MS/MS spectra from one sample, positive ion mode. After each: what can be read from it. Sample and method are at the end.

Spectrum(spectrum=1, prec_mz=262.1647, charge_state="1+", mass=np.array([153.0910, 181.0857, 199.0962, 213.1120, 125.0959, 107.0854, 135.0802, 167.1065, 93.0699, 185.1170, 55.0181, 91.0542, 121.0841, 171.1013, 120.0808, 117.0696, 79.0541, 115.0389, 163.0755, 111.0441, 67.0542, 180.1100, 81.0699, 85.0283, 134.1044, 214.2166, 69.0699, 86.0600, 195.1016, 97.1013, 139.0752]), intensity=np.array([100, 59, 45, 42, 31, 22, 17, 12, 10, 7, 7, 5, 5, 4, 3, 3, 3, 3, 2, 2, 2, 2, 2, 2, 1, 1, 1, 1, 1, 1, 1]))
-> Likely formula C12H20O5 ([M+NH4]+, ion C12H24NO5+). It comes off at 186 s.
Structure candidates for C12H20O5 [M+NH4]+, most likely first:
- dimethyl 4-oxodecanedioate, COC(=O)CCCCCC(=O)CCC(=O)OC 0.42
- dimethyl 5-oxodecanedioate, COC(=O)CCCCC(=O)CCCC(=O)OC 0.04
- not listed 0.54

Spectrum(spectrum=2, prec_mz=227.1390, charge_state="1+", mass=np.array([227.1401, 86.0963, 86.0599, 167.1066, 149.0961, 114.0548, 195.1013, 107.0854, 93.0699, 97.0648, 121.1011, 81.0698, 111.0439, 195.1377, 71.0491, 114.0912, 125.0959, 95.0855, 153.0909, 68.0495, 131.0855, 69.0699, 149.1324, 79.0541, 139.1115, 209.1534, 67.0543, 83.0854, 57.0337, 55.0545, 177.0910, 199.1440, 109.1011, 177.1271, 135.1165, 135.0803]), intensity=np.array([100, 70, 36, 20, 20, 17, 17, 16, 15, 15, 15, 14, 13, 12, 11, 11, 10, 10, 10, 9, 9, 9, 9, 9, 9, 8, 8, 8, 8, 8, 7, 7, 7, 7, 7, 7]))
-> Main product ions: 167.1066 C10H15O2+, 149.0961 C10H13O+, 114.0548 C5H8NO2+, 107.0854 C8H11+, 86.0963 C5H12N+, 86.0599 C4H8NO+. Ion formula C11H19N2O3+; adduct and structure open. Likely class: Carboxylic acids and derivatives. It comes off at 187 s.

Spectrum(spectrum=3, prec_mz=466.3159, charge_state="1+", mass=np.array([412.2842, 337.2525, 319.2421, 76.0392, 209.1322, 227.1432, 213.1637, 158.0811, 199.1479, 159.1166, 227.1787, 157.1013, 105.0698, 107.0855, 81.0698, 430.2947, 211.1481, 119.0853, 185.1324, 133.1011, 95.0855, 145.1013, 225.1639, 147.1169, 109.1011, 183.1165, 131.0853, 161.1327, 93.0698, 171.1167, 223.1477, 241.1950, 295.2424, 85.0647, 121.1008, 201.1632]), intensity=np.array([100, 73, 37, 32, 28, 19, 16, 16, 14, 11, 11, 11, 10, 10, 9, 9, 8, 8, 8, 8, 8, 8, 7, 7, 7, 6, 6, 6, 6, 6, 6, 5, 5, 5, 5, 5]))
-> Main product ions: 412.2842 C26H38NO3+, 337.2525 C24H33O+, 319.2421 C24H31+. C26H43NO6, seen as [M+H]+. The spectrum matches glycocholic acid, CC(CCC(=O)NCC(=O)O)C1CCC2C3C(O)CC4CC(O)CCC4(C)C3CC(O)C12C (MSI level 2). Belongs to Lipids and lipid-like molecules / Steroids and steroid derivatives. It comes off at 188 s.

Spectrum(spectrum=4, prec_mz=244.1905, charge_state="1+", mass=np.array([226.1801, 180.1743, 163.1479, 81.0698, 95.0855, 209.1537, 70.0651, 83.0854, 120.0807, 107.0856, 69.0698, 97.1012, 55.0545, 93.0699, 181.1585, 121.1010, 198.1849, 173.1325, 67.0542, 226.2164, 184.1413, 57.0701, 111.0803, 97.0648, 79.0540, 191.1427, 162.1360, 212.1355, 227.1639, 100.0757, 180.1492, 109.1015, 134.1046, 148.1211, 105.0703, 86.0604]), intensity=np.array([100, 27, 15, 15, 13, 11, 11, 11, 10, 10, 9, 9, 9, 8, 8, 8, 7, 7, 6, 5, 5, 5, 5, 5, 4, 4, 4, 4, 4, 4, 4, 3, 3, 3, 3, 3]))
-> Fragment formulas: 226.1801 C13H24NO2+, 180.1743 C12H22N+, 163.1479 C12H19+. Ion formula C13H26NO3+; adduct and structure open. Likely class: Fatty Acyls. It comes off at 188 s.

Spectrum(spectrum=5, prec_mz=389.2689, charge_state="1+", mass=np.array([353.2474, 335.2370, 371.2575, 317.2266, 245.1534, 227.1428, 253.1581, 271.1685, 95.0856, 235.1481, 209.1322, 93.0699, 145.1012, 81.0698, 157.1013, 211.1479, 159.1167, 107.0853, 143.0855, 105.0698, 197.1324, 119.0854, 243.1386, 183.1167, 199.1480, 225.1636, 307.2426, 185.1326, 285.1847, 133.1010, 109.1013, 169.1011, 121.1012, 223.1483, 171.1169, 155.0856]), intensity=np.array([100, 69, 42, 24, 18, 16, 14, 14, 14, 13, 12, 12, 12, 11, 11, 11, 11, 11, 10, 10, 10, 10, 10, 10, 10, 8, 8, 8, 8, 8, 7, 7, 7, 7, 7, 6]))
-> Peaks explained: 371.2575 C24H35O3+, 353.2474 C24H33O2+, 335.2370 C24H31O+, 317.2266 C24H29+, 245.1534 C16H21O2+, 227.1428 C16H19O+. Ion formula C24H37O4+; adduct and structure open. Likely class: Steroids and steroid derivatives. It comes off at 191 s.

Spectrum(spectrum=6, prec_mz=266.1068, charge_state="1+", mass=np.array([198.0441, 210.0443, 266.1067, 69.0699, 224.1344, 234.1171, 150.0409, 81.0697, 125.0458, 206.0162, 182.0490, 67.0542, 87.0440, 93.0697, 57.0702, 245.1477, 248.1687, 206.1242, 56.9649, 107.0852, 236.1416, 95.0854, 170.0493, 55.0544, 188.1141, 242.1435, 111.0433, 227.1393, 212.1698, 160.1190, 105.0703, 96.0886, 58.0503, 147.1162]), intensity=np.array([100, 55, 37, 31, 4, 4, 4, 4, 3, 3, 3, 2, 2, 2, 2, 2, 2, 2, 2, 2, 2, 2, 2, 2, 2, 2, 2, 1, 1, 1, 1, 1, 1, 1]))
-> Assigned ions: 210.0443 C7H8N5OS+, 198.0441 C6H8N5OS+, 69.0699 C5H9+. Likely formula C11H15N5OS ([M+H]+, ion C11H16N5OS+). Likely class: Imidazopyrimidines. It comes off at 191 s.
Structure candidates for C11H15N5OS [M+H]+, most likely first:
- CSc1nc(NCC=C(C)C)c2[nH]c(=O)[nH]c2n1 (in silico) 0.14
- not listed 0.86

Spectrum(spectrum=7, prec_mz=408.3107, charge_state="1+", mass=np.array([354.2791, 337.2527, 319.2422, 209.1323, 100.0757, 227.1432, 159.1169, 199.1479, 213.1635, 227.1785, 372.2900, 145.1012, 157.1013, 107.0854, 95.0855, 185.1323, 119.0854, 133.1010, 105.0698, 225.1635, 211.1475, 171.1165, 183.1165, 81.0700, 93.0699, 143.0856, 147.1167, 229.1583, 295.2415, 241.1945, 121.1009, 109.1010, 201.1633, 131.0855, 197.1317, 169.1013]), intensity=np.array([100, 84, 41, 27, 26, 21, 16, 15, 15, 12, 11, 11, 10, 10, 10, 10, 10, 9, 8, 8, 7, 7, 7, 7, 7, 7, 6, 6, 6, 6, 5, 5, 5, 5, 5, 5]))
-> Peaks explained: 354.2791 C24H36NO+, 337.2527 C24H33O+, 319.2422 C24H31+, 209.1323 C16H17+. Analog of glycocholic acid (CC(CCC(=O)NCC(=O)O)C1CCC2C3C(O)CC4CC(O)CCC4(C)C3CC(O)C12C); mass difference -58.0055, -C2H2O2. That gives C24H41NO4 ([M+H]+). The formula is firmer than the structure. It comes off at 191 s.

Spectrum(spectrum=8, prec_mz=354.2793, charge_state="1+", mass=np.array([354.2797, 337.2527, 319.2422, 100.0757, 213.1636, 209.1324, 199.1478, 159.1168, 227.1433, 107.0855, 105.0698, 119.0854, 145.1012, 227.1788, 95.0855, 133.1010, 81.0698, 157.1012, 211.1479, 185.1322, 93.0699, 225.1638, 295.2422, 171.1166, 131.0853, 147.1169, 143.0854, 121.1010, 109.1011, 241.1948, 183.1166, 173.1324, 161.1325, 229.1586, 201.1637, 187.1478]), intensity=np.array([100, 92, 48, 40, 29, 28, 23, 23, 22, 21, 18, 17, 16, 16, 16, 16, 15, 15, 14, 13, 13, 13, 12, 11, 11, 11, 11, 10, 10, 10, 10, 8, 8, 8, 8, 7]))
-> Peaks explained: 337.2527 C24H33O+, 319.2422 C24H31+. Ion formula C24H36NO+; adduct and structure open. Likely class: Steroids and steroid derivatives. It comes off at 192 s.

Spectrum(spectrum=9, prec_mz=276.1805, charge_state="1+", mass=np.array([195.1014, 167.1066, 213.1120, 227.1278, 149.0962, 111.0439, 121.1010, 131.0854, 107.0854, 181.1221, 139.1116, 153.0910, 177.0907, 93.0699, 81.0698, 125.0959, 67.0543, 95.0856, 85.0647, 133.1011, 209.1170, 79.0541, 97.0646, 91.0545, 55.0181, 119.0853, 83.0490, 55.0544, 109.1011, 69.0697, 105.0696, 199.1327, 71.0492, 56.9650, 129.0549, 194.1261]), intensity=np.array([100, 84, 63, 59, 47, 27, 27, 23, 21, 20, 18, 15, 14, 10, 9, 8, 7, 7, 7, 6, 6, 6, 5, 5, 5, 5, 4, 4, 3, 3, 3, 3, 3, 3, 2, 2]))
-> Main product ions: 213.1120 C11H17O4+, 195.1014 C11H15O3+, 167.1066 C10H15O2+. Likely formula C13H22O5 ([M+NH4]+, ion C13H26NO5+). It comes off at 192 s.
Structure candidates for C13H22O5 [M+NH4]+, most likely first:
- dimethyl 4-oxoundecanedioate, COC(=O)CCCCCCC(=O)CCC(=O)OC 0.43
- dimethyl 6-oxoundecanedioate, COC(=O)CCCCC(=O)CCCCC(=O)OC 0.09
- dimethyl 5-oxoundecanedioate, COC(=O)CCCCCC(=O)CCCC(=O)OC 0.06
- dimethyl 2-(4-oxobutyl)heptanedioate, COC(=O)CCCCC(CCCC=O)C(=O)OC 0.06
- not listed 0.36

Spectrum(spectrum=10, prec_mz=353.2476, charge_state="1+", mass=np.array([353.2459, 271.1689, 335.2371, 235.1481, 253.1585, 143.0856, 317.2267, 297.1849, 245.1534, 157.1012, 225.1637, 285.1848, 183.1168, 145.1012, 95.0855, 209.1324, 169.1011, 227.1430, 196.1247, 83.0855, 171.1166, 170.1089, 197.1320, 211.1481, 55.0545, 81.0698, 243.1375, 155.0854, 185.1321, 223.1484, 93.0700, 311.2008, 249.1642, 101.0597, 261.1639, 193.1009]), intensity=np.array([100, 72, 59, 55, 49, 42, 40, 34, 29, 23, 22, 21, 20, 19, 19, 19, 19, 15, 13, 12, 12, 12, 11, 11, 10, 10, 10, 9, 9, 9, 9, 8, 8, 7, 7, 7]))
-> Peaks explained: 335.2371 C24H31O+, 271.1689 C18H23O2+, 253.1585 C18H21O+, 235.1481 C18H19+. Ion formula C24H33O2+; adduct and structure open. Likely class: Steroids and steroid derivatives. It comes off at 193 s.

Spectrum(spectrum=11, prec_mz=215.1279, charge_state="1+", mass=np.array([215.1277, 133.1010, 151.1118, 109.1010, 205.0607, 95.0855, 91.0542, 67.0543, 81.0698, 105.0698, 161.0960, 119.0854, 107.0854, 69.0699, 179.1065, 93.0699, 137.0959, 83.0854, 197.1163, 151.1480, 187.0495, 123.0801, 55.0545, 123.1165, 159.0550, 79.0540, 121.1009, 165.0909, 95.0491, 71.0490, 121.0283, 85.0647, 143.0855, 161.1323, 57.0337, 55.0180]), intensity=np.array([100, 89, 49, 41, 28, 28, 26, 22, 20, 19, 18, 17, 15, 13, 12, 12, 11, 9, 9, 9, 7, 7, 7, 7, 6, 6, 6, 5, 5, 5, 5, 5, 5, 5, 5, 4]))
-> Peaks explained: 151.1118 C10H15O+, 133.1010 C10H13+. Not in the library, but it fragments like Dodecanedioic acid (O=C(O)CCCCCCCCCCC(=O)O) offset by -16.0313 = -CH4. Formula C11H18O4, [M+H]+. The scaffold is a hypothesis. It comes off at 195 s.

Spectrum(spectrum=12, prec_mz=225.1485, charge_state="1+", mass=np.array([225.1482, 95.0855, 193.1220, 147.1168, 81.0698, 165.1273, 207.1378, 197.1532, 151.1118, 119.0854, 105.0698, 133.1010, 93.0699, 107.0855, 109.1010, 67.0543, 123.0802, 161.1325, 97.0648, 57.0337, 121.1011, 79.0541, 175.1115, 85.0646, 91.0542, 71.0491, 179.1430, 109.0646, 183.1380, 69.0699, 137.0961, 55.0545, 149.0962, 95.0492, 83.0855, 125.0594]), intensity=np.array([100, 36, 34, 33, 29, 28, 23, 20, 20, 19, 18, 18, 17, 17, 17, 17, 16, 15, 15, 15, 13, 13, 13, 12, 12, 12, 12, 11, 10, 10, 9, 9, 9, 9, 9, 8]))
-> Fragment formulas: 193.1220 C12H17O2+, 95.0855 C7H11+. Ion formula C13H21O3+; adduct and structure open. It comes off at 195 s.

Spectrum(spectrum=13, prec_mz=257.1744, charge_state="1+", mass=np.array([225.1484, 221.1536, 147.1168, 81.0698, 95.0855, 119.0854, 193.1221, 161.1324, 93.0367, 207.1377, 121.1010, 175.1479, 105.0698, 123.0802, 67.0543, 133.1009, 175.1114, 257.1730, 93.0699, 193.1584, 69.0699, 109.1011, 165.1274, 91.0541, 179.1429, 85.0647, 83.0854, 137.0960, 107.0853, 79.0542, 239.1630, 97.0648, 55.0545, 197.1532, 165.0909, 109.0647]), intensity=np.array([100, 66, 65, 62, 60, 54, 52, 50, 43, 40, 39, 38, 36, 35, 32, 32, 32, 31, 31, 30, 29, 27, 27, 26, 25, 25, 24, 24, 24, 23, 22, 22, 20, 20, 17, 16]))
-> Main product ions: 225.1484 C13H21O3+, 221.1536 C14H21O2+, 147.1168 C11H15+, 119.0854 C9H11+, 95.0855 C7H11+, 81.0698 C6H9+. Likely formula C14H24O4 ([M+H]+, ion C14H25O4+). It comes off at 195 s.

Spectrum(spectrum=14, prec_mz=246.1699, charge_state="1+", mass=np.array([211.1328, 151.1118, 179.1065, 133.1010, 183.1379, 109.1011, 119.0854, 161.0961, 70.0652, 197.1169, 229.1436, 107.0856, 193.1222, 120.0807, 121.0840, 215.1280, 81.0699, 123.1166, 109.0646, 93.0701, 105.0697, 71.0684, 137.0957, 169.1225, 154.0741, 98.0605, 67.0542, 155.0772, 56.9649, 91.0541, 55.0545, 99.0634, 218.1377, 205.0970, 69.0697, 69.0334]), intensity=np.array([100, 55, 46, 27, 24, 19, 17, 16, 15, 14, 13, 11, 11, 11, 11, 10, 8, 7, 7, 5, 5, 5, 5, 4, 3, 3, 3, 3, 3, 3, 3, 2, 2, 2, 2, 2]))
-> Main product ions: 211.1328 C12H19O3+, 179.1065 C11H15O2+, 151.1118 C10H15O+. Ion formula C12H24NO4+; adduct and structure open. It comes off at 197 s.

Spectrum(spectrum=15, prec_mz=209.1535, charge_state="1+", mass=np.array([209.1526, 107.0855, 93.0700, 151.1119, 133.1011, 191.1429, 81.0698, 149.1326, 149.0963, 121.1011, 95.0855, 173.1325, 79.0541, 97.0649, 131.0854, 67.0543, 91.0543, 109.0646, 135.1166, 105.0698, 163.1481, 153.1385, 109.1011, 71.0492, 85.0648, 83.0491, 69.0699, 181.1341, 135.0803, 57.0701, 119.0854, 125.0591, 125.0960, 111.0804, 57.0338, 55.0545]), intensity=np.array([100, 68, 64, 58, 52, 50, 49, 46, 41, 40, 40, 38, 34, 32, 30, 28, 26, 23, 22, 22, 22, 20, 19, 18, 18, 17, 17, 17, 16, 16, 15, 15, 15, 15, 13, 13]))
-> Fragment formulas: 151.1119 C10H15O+, 133.1011 C10H13+, 107.0855 C8H11+, 93.0700 C7H9+. Ion formula C13H21O2+; adduct and structure open. It comes off at 197 s.

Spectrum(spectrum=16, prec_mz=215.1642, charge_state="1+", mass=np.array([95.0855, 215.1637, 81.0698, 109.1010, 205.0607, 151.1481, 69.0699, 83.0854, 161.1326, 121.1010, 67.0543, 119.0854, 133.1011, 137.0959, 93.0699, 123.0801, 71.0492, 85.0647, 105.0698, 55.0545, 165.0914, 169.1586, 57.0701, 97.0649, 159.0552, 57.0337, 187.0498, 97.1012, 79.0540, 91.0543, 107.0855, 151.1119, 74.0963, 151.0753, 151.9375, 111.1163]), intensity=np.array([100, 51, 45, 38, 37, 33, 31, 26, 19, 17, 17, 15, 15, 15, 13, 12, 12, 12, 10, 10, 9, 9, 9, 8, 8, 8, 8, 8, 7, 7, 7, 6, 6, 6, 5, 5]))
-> Main product ions: 95.0855 C7H11+, 81.0698 C6H9+. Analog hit: Dodecanedioic acid | O=C(O)CCCCCCCCCCC(=O)O | [M+H-H2O]+ | delta +2.0157 | +H2. Ion formula C12H23O3+. The link is tentative. It comes off at 199 s.

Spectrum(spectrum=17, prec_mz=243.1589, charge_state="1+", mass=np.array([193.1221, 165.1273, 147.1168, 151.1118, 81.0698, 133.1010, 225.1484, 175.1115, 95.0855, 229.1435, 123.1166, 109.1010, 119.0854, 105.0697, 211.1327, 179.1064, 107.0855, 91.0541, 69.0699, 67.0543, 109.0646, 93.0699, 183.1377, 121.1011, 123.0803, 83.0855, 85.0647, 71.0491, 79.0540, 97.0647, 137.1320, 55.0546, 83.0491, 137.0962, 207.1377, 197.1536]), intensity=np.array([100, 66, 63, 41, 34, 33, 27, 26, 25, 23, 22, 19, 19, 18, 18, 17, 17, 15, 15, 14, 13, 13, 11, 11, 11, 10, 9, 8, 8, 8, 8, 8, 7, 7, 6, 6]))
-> Fragments: 193.1221 C12H17O2+, 165.1273 C11H17O+, 151.1118 C10H15O+, 147.1168 C11H15+. Ion formula C13H23O4+; adduct and structure open. It comes off at 199 s.

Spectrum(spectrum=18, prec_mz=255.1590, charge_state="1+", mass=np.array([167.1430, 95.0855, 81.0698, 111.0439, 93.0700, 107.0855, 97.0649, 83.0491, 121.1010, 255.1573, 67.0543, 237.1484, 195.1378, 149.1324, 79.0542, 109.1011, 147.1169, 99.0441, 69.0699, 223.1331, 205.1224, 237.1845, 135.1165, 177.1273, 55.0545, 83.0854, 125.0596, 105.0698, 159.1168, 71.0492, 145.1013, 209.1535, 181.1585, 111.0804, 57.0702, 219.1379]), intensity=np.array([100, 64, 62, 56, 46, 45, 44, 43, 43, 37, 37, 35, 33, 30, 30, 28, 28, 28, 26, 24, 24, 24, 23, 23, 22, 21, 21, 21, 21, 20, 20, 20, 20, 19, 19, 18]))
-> Fragment formulas: 167.1430 C11H19O+, 111.0439 C6H7O2+, 95.0855 C7H11+, 81.0698 C6H9+. Likely formula C14H22O4 ([M+H]+, ion C14H23O4+). It comes off at 200 s.

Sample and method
Source given for the study: community of bacterial strains
Acquired on: Q Exactive Plus
Sample: extract: ethyl acetate; setting: sponge inner cup; method: Q Exactive Plus, C18, positive mode; material: bacterial culture ethyl acetate extract; medium: marine broth
Title: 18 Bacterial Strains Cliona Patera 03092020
